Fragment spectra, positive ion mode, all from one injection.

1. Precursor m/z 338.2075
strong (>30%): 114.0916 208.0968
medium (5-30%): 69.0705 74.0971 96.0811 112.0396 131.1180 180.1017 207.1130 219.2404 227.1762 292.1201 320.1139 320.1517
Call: C17H28N3O4+; most likely C17H27N3O4 as [M+H]+. No structure assigned. Confidence 0.95. Elutes at 162 s.
Assigned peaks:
69.0705 = C5H9+
74.0971 = C4H12N+
96.0811 = C6H10N+
112.0396 = C5H6NO2+
114.0916 = C6H12NO+
131.1180 = C6H15N2O+
180.1017 = C10H14NO2+
207.1130 = C11H15N2O2+
208.0968 = C11H14NO3+
227.1762 = C12H23N2O2+

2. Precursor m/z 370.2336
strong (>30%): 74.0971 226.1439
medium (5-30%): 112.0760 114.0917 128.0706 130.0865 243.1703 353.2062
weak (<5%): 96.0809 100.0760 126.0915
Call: Ion formula C18H32N3O5+; adduct and structure open. Confidence 0.97. Elutes at 162 s.
Assigned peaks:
74.0971 = C4H12N+
96.0809 = C6H10N+
100.0760 = C5H10NO+
112.0760 = C6H10NO+
114.0917 = C6H12NO+
126.0915 = C7H12NO+
128.0706 = C6H10NO2+
130.0865 = C6H12NO2+
226.1439 = C12H20NO3+
243.1703 = C12H23N2O3+

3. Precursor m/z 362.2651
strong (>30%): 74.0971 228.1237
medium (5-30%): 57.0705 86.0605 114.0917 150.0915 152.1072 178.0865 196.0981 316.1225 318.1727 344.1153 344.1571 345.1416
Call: Ion formula C17H36N3O5+; adduct and structure open. Another ion of the same compound would help confirm this. Confidence 0.95. Elutes at 164 s.
Assigned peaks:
57.0705 = C4H9+
74.0971 = C4H12N+
86.0605 = C4H8NO+
114.0917 = C6H12NO+
150.0915 = C9H12NO+
152.1072 = C9H14NO+
178.0865 = C10H12NO2+
196.0981 = C10H14NO3+

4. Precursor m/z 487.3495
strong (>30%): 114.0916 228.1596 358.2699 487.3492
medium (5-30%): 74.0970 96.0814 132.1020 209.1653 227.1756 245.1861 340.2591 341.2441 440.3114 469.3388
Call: C24H47N4O6+; most likely C24H46N4O6 as [M+H]+. No structure assigned. Confidence 0.90. Elutes at 164 s.
Assigned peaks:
74.0970 = C4H12N+
96.0814 = C6H10N+
114.0916 = C6H12NO+
132.1020 = C6H14NO2+
209.1653 = C12H21N2O+
227.1756 = C12H23N2O2+
228.1596 = C12H22NO3+
245.1861 = C12H25N2O3+
341.2441 = C18H33N2O4+
469.3388 = C24H45N4O5+
487.3492 = C24H47N4O6+ precursor

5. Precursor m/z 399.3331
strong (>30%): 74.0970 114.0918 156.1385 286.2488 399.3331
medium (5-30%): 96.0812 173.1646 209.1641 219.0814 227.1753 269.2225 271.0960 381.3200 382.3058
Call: C21H43N4O3+; most likely C21H42N4O3 as [M+H]+. No structure assigned. Confidence 0.97. Elutes at 166 s.
Assigned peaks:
74.0970 = C4H12N+
96.0812 = C6H10N+
114.0918 = C6H12NO+
156.1385 = C9H18NO+
173.1646 = C9H21N2O+
227.1753 = C12H23N2O2+
269.2225 = C15H29N2O2+
286.2488 = C15H32N3O2+
399.3331 = C21H43N4O3+ precursor

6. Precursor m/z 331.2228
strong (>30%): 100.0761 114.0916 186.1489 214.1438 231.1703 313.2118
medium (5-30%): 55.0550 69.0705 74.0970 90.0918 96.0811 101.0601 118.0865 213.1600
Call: C16H31N2O5+; most likely C16H30N2O5 as [M+H]+. No structure assigned. Confidence 0.96. Elutes at 170 s.
Assigned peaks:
55.0550 = C4H7+
69.0705 = C5H9+
74.0970 = C4H12N+
90.0918 = C4H12NO+
96.0811 = C6H10N+
100.0761 = C5H10NO+
101.0601 = C5H9O2+
114.0916 = C6H12NO+
118.0865 = C5H12NO2+
186.1489 = C10H20NO2+
213.1600 = C11H21N2O2+
214.1438 = C11H20NO3+
231.1703 = C11H23N2O3+

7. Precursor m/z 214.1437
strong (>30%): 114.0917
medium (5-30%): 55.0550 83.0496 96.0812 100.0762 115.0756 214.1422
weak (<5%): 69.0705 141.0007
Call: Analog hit: a known compound | CCCCCCC(=O)NCCCCCC(=O)O | [M+H]+ | delta -30.0470 | -C2H6. Likely C11H19NO3, observed as [M+H]+. Treat the relationship as a lead only. May be an in-source fragment of scan 6. Elutes at 171 s.
Assigned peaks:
55.0550 = C4H7+
69.0705 = C5H9+
83.0496 = C5H7O+
96.0812 = C6H10N+
114.0917 = C6H12NO+
214.1422 = C11H20NO3+ precursor

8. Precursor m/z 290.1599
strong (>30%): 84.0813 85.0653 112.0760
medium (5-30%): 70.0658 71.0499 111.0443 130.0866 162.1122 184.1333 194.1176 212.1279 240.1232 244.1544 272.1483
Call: C13H24NO6+; most likely C13H23NO6 as [M+H]+. No structure assigned. Confidence 0.96. Elutes at 172 s.
Assigned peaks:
70.0658 = C4H8N+
71.0499 = C4H7O+
84.0813 = C5H10N+
85.0653 = C5H9O+
111.0443 = C6H7O2+
112.0760 = C6H10NO+
130.0866 = C6H12NO2+
162.1122 = C7H16NO3+
184.1333 = C10H18NO2+
194.1176 = C11H16NO2+
212.1279 = C11H18NO3+
240.1232 = C12H18NO4+
244.1544 = C12H22NO4+

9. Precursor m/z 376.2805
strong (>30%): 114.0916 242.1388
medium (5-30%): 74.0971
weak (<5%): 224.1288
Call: Ion formula C18H38N3O5+; adduct and structure open. Another ion of the same compound would help confirm this. Confidence 0.94. Elutes at 175 s.
Assigned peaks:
74.0971 = C4H12N+
114.0916 = C6H12NO+

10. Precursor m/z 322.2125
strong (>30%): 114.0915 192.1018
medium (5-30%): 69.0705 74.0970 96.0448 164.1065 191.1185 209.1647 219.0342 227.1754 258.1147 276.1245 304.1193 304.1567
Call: Ion formula C17H28N3O3+; adduct and structure open. Confidence 0.98. Elutes at 195 s.
Assigned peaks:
69.0705 = C5H9+
74.0970 = C4H12N+
96.0448 = C5H6NO+
114.0915 = C6H12NO+
191.1185 = C11H15N2O+
192.1018 = C11H14NO2+
209.1647 = C12H21N2O+
227.1754 = C12H23N2O2+

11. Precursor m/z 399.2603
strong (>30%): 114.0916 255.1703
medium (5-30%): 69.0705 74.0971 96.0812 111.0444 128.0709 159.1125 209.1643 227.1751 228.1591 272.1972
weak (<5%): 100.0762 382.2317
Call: Ion formula C19H35N4O5+; adduct and structure open. Confidence 0.93. Elutes at 195 s.
Assigned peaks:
69.0705 = C5H9+
74.0971 = C4H12N+
96.0812 = C6H10N+
100.0762 = C5H10NO+
111.0444 = C6H7O2+
114.0916 = C6H12NO+
128.0709 = C6H10NO2+
159.1125 = C7H15N2O2+
227.1751 = C12H23N2O2+
255.1703 = C13H23N2O3+
272.1972 = C13H26N3O3+

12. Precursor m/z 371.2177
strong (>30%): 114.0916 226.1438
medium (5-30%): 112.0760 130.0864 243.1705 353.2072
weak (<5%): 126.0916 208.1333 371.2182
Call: Ion formula C18H31N2O6+; adduct and structure open. Confidence 0.99. Elutes at 197 s.
Assigned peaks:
112.0760 = C6H10NO+
114.0916 = C6H12NO+
126.0916 = C7H12NO+
130.0864 = C6H12NO2+
208.1333 = C12H18NO2+
226.1438 = C12H20NO3+
243.1705 = C12H23N2O3+
353.2072 = C18H29N2O5+
371.2182 = C18H31N2O6+ precursor

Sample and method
Source given for the study: environmental samples
Mass spectrometer: Q Exactive HF
Preparation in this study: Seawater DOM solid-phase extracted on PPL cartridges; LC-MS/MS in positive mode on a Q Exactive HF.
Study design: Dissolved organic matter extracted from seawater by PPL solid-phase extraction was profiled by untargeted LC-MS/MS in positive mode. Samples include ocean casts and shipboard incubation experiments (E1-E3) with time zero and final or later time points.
Method: LC-MS/MS positive mode, Q Exactive HF
Extract: PPL solid-phase extraction
Material: seawater dissolved organic matter
Setting: incubation experiment E2
Dataset: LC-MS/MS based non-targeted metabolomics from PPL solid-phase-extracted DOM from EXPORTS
Keywords: DOM, LC-MS/MS
MassIVE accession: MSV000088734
